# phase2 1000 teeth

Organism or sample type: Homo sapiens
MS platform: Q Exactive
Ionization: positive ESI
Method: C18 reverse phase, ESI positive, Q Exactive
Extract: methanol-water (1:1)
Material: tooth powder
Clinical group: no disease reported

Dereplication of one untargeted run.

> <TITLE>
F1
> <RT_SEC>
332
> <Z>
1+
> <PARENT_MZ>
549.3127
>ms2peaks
picco 549.3132: 100 [C27H46N2NaO8+ (precursor)]
picco 463.2766: 19 [C23H40N2NaO6+]
picco 407.2142: 15 [C19H32N2NaO6+]
picco 113.0594: 14 [C6H9O2+]
picco 169.1219: 13 [C10H17O2+]
picco 321.1775: 11 [C15H26N2NaO4+]
picco 83.0854: 9 [C6H11+]
picco 87.0439: 5 [C4H7O2+]
picco 107.0852: 2 [C8H11+]
picco 461.2981: 2
picco 147.0801: 2 [C10H11O+]
picco 319.1984: 2 [C16H28N2NaO3+]
picco 505.3236: 2 [C26H46N2NaO6+]
picco 191.1061: 2 [C12H15O2+]
picco 277.1515: 2 [C13H22N2NaO3+]
picco 125.0957: 1 [C8H13O+]
picco 212.1639: 1 [C12H22NO2+]
picco 255.1695: 1 [C13H23N2O3+]
END
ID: Likely formula C27H46N2O8 ([M+Na]+, ion C27H46N2NaO8+).

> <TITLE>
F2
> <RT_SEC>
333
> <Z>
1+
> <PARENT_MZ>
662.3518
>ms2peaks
picco 113.0594: 100 [C6H9O2+]
picco 129.0543: 34 [C6H9O3+]
picco 291.1581: 20 [C17H23O4+]
picco 161.0957: 13 [C11H13O+]
picco 135.0800: 9 [C9H11O+]
picco 351.1795: 6 [C19H27O6+]
picco 335.1842: 6 [C19H27O5+]
picco 205.1219: 5 [C13H17O2+]
picco 89.0596: 3
picco 267.1582: 3
picco 133.0855: 3
picco 395.2058: 2 [C21H31O7+]
picco 133.0645: 2
picco 311.1843: 2
picco 101.0595: 2
END
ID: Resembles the [M+NH4]+ spectrum of a known compound (C=C(C)C(=O)OCCOCCOCCOc1ccc(C(C)(C)c2ccc(OCCOCCOCCOC(=O)C(=C)C)cc2)cc1, m/z 646.3586); the precursor differs by +O. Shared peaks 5, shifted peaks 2. That gives C35H48O11 ([M+NH4]+). The scaffold is a hypothesis.

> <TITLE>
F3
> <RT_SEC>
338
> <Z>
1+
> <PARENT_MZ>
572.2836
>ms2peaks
picco 143.0700: 100 [C7H11O3+]
picco 113.0595: 58 [C6H9O2+]
picco 173.0958: 57 [C12H13O+]
picco 117.0544: 25 [C5H9O3+]
picco 185.0805: 17 [C9H13O4+]
picco 277.1429: 14 [C16H21O4+]
picco 259.1321: 8 [C16H19O3+]
picco 191.1062: 8 [C12H15O2+]
picco 135.0801: 8 [C9H11O+]
picco 305.1526: 7 [C21H21O2+]
picco 211.0961: 5 [C11H15O4+]
picco 233.1168: 5 [C14H17O3+]
picco 87.0439: 4 [C4H7O2+]
picco 251.1263: 3
picco 495.2350: 3
picco 127.0750: 3
picco 161.0956: 3
picco 469.2232: 2
END
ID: Likely formula C31H38O9 ([M+NH4]+, ion C31H42NO9+). Likely class: Benzene and substituted derivatives.
Structure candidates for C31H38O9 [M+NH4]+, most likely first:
0.16 C=C(C)C(=O)OCC(O)COc1ccc(C(C)(C)c2ccc(OCC(COC(=O)C(=C)C)OC(C)=O)cc2)cc1 (in silico)
0.84 other

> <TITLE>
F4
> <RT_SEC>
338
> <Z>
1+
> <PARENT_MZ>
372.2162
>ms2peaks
picco 284.1636: 100 [C18H22NO2+]
picco 135.1165: 50 [C10H15+]
picco 256.1689: 27 [C17H22NO+]
picco 372.2163: 24 [C22H30NO4+ (precursor)]
picco 163.1114: 16 [C11H15O+]
picco 106.0649: 8 [C7H8N+]
picco 122.0597: 6 [C7H8NO+]
picco 94.0649: 4 [C6H8N+]
picco 192.1014: 4
picco 146.0597: 4
picco 107.0853: 3
picco 109.1009: 3
picco 148.0601: 3
picco 130.0496: 3
picco 121.0644: 2
picco 134.0597: 2
picco 104.0492: 2
picco 121.1009: 2
END
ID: The ion is C22H30NO4+.

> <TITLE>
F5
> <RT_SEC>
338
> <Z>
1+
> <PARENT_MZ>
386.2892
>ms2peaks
picco 148.0600: 100 [C5H10NO4+]
picco 130.0495: 99 [C5H8NO3+]
picco 84.0443: 41 [C4H6NO+]
picco 102.0547: 30 [C4H8NO2+]
picco 95.0853: 6 [C7H11+]
picco 109.1009: 3 [C8H13+]
picco 81.0698: 3 [C6H9+]
picco 85.1010: 3 [C6H13+]
picco 239.2364: 3 [C16H31O+]
picco 83.0855: 2 [C6H11+]
END
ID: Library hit: CCCCCCCCCCCCCCCC(=O)NC(CCC(=O)O)C(=O)O; C21H39NO5; [M+H]+. Chain isomers are possible.

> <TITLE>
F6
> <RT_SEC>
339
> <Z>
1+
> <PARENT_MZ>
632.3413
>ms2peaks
picco 113.0594: 100 [C6H9O2+]
picco 99.0438: 76 [C5H7O2+]
picco 321.1688: 11 [C18H25O5+]
picco 335.1843: 11 [C19H27O5+]
picco 291.1581: 10 [C17H23O4+]
picco 161.0958: 6 [C11H13O+]
picco 135.0800: 6 [C9H11O+]
picco 277.1426: 5 [C16H21O4+]
picco 205.1219: 2
END
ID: Likely formula C34H46O10 ([M+NH4]+, ion C34H50NO10+). Likely class: Benzene and substituted derivatives.
Structure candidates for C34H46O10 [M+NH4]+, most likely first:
0.16 C=CC(=O)OCCOCCOCCOc1ccc(C(C)(C)c2ccc(OCCOCCOCCOC(=O)C(=C)C)cc2)cc1 (in silico)
0.84 other

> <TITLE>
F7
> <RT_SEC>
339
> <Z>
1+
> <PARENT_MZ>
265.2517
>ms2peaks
picco 265.2518: 100 [C18H33O+ (precursor)]
picco 247.2415: 50 [C18H31+]
picco 95.0853: 45 [C7H11+]
picco 81.0699: 36 [C6H9+]
picco 83.0855: 34 [C6H11+]
picco 97.1010: 34 [C7H13+]
picco 135.1165: 32 [C10H15+]
picco 121.1009: 31 [C9H13+]
picco 109.1010: 29 [C8H13+]
picco 149.1322: 22 [C11H17+]
picco 107.0853: 15 [C8H11+]
picco 93.0697: 15 [C7H9+]
picco 111.1166: 15 [C8H15+]
picco 123.1165: 13 [C9H15+]
picco 163.1478: 13 [C12H19+]
picco 177.1634: 8 [C13H21+]
picco 79.0542: 7 [C6H7+]
picco 151.1478: 7 [C11H19+]
END
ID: The ion is C18H33O+. Likely class: Fatty Acyls.

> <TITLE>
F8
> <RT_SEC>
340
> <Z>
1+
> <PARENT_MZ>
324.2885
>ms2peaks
picco 247.2414: 100 [C18H31+]
picco 265.2518: 94 [C18H33O+]
picco 95.0853: 87 [C7H11+]
picco 81.0698: 80 [C6H9+]
picco 238.0970: 79
picco 324.2899: 69 [C20H38NO2+ (precursor)]
picco 135.1164: 61 [C10H15+]
picco 83.0855: 59 [C6H11+]
picco 149.1322: 55 [C11H17+]
picco 109.1010: 54 [C8H13+]
picco 97.1010: 54 [C7H13+]
picco 121.1009: 52 [C9H13+]
picco 85.1011: 44 [C6H13+]
picco 163.1478: 43 [C12H19+]
picco 107.0853: 39 [C8H11+]
picco 139.1114: 33 [C9H15O+]
picco 93.0697: 31 [C7H9+]
picco 153.1270: 29 [C10H17O+]
END
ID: The ion is C20H38NO2+.

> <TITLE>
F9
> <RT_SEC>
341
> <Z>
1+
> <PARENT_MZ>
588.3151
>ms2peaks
picco 113.0594: 100 [C6H9O2+]
picco 99.0438: 62 [C5H7O2+]
picco 291.1580: 24 [C17H23O4+]
picco 277.1425: 21 [C16H21O4+]
picco 135.0800: 9 [C9H11O+]
picco 321.1686: 8 [C18H25O5+]
picco 335.1842: 8 [C19H27O5+]
picco 161.0957: 6 [C11H13O+]
picco 205.1217: 2 [C13H17O2+]
END
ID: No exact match. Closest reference: a known compound, C=C(C)C(=O)OCCOCCOCCOc1ccc(C(C)(C)c2ccc(OCCOCCOCCOC(=O)C(=C)C)cc2)cc1 ([M+NH4]+ 646.3586), shifted by -58.0419 (-C3H6O). (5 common, 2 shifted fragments) That gives C32H42O9 ([M+NH4]+). Treat the relationship as a lead only.

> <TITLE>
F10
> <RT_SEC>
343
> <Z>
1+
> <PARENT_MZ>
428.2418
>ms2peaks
picco 161.0958: 100 [C11H13O+]
picco 113.0594: 47 [C6H9O2+]
picco 173.0957: 46 [C12H13O+]
picco 143.0700: 37 [C7H11O3+]
picco 135.0437: 24 [C8H7O2+]
picco 291.1581: 12 [C17H23O4+]
picco 277.1426: 10 [C16H21O4+]
picco 133.0644: 4 [C9H9O+]
picco 131.0489: 3
picco 135.0800: 3
picco 207.1738: 2
END
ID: The ion is C25H34NO5+. Likely class: Benzene and substituted derivatives.

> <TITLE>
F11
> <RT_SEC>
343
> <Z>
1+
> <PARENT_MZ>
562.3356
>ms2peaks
picco 113.0594: 100 [C6H9O2+]
picco 251.1635: 36 [C15H23O3+]
picco 117.0907: 23 [C6H13O2+]
picco 135.0800: 12 [C9H11O+]
picco 335.1843: 9 [C19H27O5+]
picco 207.1375: 7 [C13H19O2+]
picco 161.0957: 4 [C11H13O+]
picco 89.0596: 3
END
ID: Likely formula C31H44O8 ([M+NH4]+, ion C31H48NO8+).

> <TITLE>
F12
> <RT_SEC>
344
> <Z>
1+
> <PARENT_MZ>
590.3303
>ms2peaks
picco 113.0594: 100 [C6H9O2+]
picco 101.0595: 70 [C5H9O2+]
picco 291.1581: 23 [C17H23O4+]
picco 279.1582: 19 [C16H23O4+]
picco 135.0801: 8 [C9H11O+]
picco 335.1844: 8 [C19H27O5+]
picco 323.1843: 7 [C18H27O5+]
picco 161.0958: 6 [C11H13O+]
picco 205.1219: 2 [C13H17O2+]
END
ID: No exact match. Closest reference: a known compound, C=C(C)C(=O)OCCOCCOCCOc1ccc(C(C)(C)c2ccc(OCCOCCOCCOC(=O)C(=C)C)cc2)cc1 ([M+NH4]+ 646.3586), shifted by -56.0262 (-C3H4O). 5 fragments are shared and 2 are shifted. Formula C32H44O9, [M+NH4]+. The link is tentative.

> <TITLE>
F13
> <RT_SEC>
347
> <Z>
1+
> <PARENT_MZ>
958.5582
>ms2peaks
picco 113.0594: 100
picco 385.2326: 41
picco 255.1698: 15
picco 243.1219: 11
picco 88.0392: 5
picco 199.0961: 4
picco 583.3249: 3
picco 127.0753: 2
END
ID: No annotation.

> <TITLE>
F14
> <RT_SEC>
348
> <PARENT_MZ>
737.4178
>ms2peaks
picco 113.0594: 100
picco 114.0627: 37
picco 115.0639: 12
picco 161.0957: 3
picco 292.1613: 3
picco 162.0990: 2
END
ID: Not annotated.

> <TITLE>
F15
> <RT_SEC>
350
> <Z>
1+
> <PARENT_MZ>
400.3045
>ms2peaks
picco 148.0601: 100 [C5H10NO4+]
picco 130.0496: 98 [C5H8NO3+]
picco 84.0443: 41 [C4H6NO+]
picco 102.0547: 29 [C4H8NO2+]
picco 95.0853: 7 [C7H11+]
picco 81.0699: 5 [C6H9+]
picco 97.1010: 4 [C7H13+]
picco 83.0855: 4 [C6H11+]
picco 109.1009: 4 [C8H13+]
picco 123.1164: 2 [C9H15+]
END
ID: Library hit: C(CCCCCCCC)CCCCCCCC(=O)NC(CCC(=O)O)C(=O)O; C22H41NO5; [M+H]+. The spectrum does not place double bonds or branches.

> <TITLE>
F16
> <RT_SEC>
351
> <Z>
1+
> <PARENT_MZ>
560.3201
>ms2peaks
picco 113.0594: 100 [C6H9O2+]
picco 205.1218: 22 [C13H17O2+]
picco 161.0957: 14 [C11H13O+]
picco 135.0800: 7 [C9H11O+]
picco 291.1579: 4
picco 223.1324: 4
picco 249.1478: 3
picco 187.1112: 2
END
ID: Likely formula C31H42O8 ([M+NH4]+, ion C31H46NO8+). Likely class: Benzene and substituted derivatives.

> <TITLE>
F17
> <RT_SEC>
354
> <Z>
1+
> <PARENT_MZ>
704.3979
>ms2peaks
picco 127.0750: 100 [C7H11O2+]
picco 113.0594: 84 [C6H9O2+]
picco 83.0491: 13 [C5H7O+]
picco 291.1580: 7 [C17H23O4+]
picco 161.0957: 6 [C11H13O+]
picco 335.1842: 6 [C19H27O5+]
picco 364.1915: 5
picco 363.1880: 4
picco 135.0800: 4
picco 349.2003: 3
picco 205.1219: 3
END
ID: Likely formula C38H54O11 ([M+NH4]+, ion C38H58NO11+). Likely class: Benzene and substituted derivatives.

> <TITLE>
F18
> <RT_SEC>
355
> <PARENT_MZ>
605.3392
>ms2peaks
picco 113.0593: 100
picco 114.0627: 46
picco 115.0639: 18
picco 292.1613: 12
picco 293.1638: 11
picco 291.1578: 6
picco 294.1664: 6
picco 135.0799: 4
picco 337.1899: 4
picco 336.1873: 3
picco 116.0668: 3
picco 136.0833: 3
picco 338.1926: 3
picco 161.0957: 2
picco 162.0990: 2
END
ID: No annotation.

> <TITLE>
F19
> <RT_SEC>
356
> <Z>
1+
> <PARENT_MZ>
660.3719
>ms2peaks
picco 113.0594: 100 [C6H9O2+]
picco 127.0750: 98 [C7H11O2+]
picco 83.0490: 17 [C5H7O+]
picco 291.1580: 12 [C17H23O4+]
picco 335.1842: 7 [C19H27O5+]
picco 161.0957: 6 [C11H13O+]
picco 135.0800: 6 [C9H11O+]
picco 349.2001: 5 [C20H29O5+]
picco 305.1736: 4
picco 205.1217: 3
END
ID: Likely formula C36H50O10 ([M+NH4]+, ion C36H54NO10+). Likely class: Benzene and substituted derivatives.

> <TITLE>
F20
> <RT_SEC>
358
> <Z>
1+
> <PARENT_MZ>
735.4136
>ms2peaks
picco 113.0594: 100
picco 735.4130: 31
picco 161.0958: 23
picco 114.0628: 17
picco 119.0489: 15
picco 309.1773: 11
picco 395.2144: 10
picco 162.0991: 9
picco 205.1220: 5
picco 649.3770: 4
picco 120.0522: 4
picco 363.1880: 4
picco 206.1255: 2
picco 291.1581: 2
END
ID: Unassigned.
